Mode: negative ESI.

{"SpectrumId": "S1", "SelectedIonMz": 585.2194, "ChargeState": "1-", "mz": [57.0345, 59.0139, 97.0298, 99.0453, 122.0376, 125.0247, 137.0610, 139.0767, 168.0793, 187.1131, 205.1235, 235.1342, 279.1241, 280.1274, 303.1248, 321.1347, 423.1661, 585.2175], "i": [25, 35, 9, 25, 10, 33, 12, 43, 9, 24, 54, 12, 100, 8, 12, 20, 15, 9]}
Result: Composition C27H37O14-; not identified further. Estimated probability 1.00. Collision energy 27.5.
Assigned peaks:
  57.0345 C3H5O-
  59.0139 C2H3O2-
  97.0298 C5H5O2-
  99.0453 C5H7O2-
  122.0376 C7H6O2-•
  125.0247 C6H5O3-
  137.0610 C8H9O2-
  139.0767 C8H11O2-
  187.1131 C13H15O-
  205.1235 C13H17O2-
  235.1342 C14H19O3-
  279.1241 C15H19O5-
  303.1248 C17H19O5-
  321.1347 C17H21O6-
  423.1661 C21H27O9-
  585.2175 precursor

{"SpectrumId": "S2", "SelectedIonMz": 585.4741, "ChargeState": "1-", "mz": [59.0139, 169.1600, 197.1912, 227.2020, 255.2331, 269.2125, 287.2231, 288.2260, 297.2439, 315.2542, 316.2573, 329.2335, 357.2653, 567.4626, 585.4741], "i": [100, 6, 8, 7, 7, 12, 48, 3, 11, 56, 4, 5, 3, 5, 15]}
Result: C34H65O7-; most likely C34H66O7 as [M-H]-. No structure assigned. Estimated probability 0.99. Collision energy 27.5.
Assigned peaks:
  59.0139 C2H3O2-
  169.1600 C11H21O-
  197.1912 C13H25O-
  227.2020 C14H27O2-
  255.2331 C16H31O2-
  269.2125 C16H29O3-
  287.2231 C16H31O4-
  297.2439 C18H33O3-
  315.2542 C18H35O4-
  329.2335 C18H33O5-
  567.4626 C34H63O6-
  585.4741 precursor

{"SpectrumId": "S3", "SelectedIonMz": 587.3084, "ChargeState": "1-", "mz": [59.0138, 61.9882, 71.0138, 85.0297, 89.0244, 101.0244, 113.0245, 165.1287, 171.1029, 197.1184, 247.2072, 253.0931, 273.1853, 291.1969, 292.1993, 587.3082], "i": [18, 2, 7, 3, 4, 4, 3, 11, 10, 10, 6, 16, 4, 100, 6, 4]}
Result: Composition C29H47O12-; not identified further. Estimated probability 0.95. Collision energy 27.5.
Assigned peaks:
  59.0138 C2H3O2-
  71.0138 C3H3O2-
  89.0244 C3H5O3-
  101.0244 C4H5O3-
  165.1287 C11H17O-
  171.1029 C9H15O3-
  197.1184 C11H17O3-
  247.2072 C17H27O-
  253.0931 C9H17O8-
  291.1969 C18H27O3-
  587.3082 precursor
Possible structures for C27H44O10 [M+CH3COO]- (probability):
  CCC=CCC1C(=O)C=CC1CCCCCCCC(=O)OCC(O)COC1OC(CO)C(O)C(O)C1O, p=14%
  none of these, p=86%

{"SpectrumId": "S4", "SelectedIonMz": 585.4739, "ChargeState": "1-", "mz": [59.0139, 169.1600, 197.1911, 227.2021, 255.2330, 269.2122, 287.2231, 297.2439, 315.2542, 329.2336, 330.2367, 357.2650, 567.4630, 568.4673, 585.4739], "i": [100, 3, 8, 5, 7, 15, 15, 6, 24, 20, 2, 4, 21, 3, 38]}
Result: C34H65O7-; most likely C34H66O7 as [M-H]-. No structure assigned. Estimated probability 0.99. Collision energy 27.5.
Assigned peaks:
  59.0139 C2H3O2-
  197.1911 C13H25O-
  227.2021 C14H27O2-
  255.2330 C16H31O2-
  269.2122 C16H29O3-
  287.2231 C16H31O4-
  297.2439 C18H33O3-
  315.2542 C18H35O4-
  329.2336 C18H33O5-
  567.4630 C34H63O6-
  585.4739 precursor

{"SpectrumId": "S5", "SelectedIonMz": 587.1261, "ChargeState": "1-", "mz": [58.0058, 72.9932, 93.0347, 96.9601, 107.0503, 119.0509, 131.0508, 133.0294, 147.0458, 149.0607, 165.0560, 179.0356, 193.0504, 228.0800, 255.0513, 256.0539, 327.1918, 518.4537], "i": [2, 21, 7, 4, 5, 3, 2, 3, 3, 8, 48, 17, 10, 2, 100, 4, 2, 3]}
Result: Formula only (level 4): C24H28O17, [M-H]-. Collision energy 27.5.
Assigned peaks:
  72.9932 C2HO3-
  93.0347 C6H5O-
  107.0503 C7H7O-
  149.0607 C9H9O2-
  165.0560 C9H9O3-
  179.0356 C9H7O4-
  193.0504 C10H9O4-
  255.0513 C11H11O7-

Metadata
Species named by the depositors: Rhynchosia volubilis
Mass spectrometer: Q Exactive
Study: Reference metabolome of Rhynchosia volubilis, several tissues, redundant spectra removed
